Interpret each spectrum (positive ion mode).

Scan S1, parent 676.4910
109.1033 / 5%, 117.0919 / 8% (C6H13O2+), 123.1141 / 5%, 125.0725 / 6%, 125.1342 / 7%, 153.1653 / 6%, 157.0895 / 5%, 211.2057 / 8% (C14H27O+), 264.2686 / 7% (C18H34N+), 280.2597 / 7%, 297.9228 / 6%, 431.2435 / 5%, 495.2629 / 7%, 535.4694 / 100% (C34H63O4+), 536.4757 / 35%, 537.4796 / 27%, 538.4969 / 8%, 539.4850 / 8%
Assignment: phosphatidylethanolamine; PE 31:1; C36H70NO8P; [M+H]+. Retention 570 s.

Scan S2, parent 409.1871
92.0485 / 7% (C6H6N+), 96.0445 / 7% (C5H6NO+), 107.0664 / 9%, 136.0755 / 7% (C8H10NO+), 146.0603 / 36% (C9H8NO+), 147.0633 / 13%, 159.0916 / 13% (C10H11N2+), 163.0573 / 7%, 176.0990 / 7%, 188.0695 / 100%, 189.0779 / 12% (C9H9N4O+), 205.1013 / 20% (C16H13+), 213.1205 / 10%, 224.1021 / 8% (C10H14N3O3+), 240.0190 / 7%, 256.1349 / 7% (C16H18NO2+), 347.1829 / 7%, 399.1927 / 7%
Assignment: The ion is C22H25N4O4+. Estimated probability 0.96. Retention 45 s.
Chance of each structure for C11H12N2O2 [2M+H]+: Tryptophan, NC(Cc1c[nH]c2ccccc12)C(=O)O (0.30); other (0.70)

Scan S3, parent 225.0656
89.9286 / 13%, 92.9011 / 9%, 117.0123 / 8%, 128.0535 / 9%, 133.0501 / 9%, 146.0730 / 8%, 152.0506 / 22% (C11H6N+), 153.0436 / 21%, 170.0611 / 16% (C11H8NO+), 171.0590 / 11%, 172.0600 / 9%, 179.0601 / 100% (C12H7N2+), 180.0701 / 9%, 181.0745 / 10%, 197.0665 / 8%, 207.0698 / 12%, 208.0655 / 10%, 210.0371 / 12%
Assignment: Ion C13H9N2O2+, likely [M+H]+ of C13H8N2O2; structure open. Estimated probability 0.96. Retention 289 s.
Chance of each structure for C13H8N2O2 [M+H]+: phenazine-1-carboxylic acid, O=C(O)c1cccc2nc3ccccc3nc12 (0.44); other (0.56)

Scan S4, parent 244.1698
93.0699 / 11% (C7H9+), 96.9958 / 8%, 124.0101 / 15%, 130.0661 / 13% (C9H8N+), 141.0597 / 13%, 146.9780 / 10%, 157.0847 / 13%, 158.0637 / 10%, 159.0691 / 100%, 160.0737 / 16%, 170.9132 / 8%, 172.0750 / 22% (C11H10NO+), 173.0788 / 11%, 174.1133 / 11%, 177.0608 / 8%, 187.0960 / 11%, 188.1128 / 13%, 244.1700 / 56% (precursor)
Assignment: Ion C16H22NO+, likely [M+H]+ of C16H21NO; structure open. Likely class: Quinolines and derivatives. Estimated probability 0.92. Retention 325 s.
Chance of each structure for C16H21NO [M+H]+: HHQ, CCCCCCCc1cc(=O)c2ccccc2[nH]1 (0.17); 2-(5-methylhexyl)-1H-quinolin-4-one, CC(C)CCCCc1cc(=O)c2ccccc2[nH]1 (0.07); other (0.76)

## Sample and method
Source given for the study: Homo sapiens
Acquired on: maXis
Preparation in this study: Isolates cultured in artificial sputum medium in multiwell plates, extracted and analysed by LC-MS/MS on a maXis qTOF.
Material: culture
Medium: artificial sputum medium
Title: CF Strains ASM Media
Accession: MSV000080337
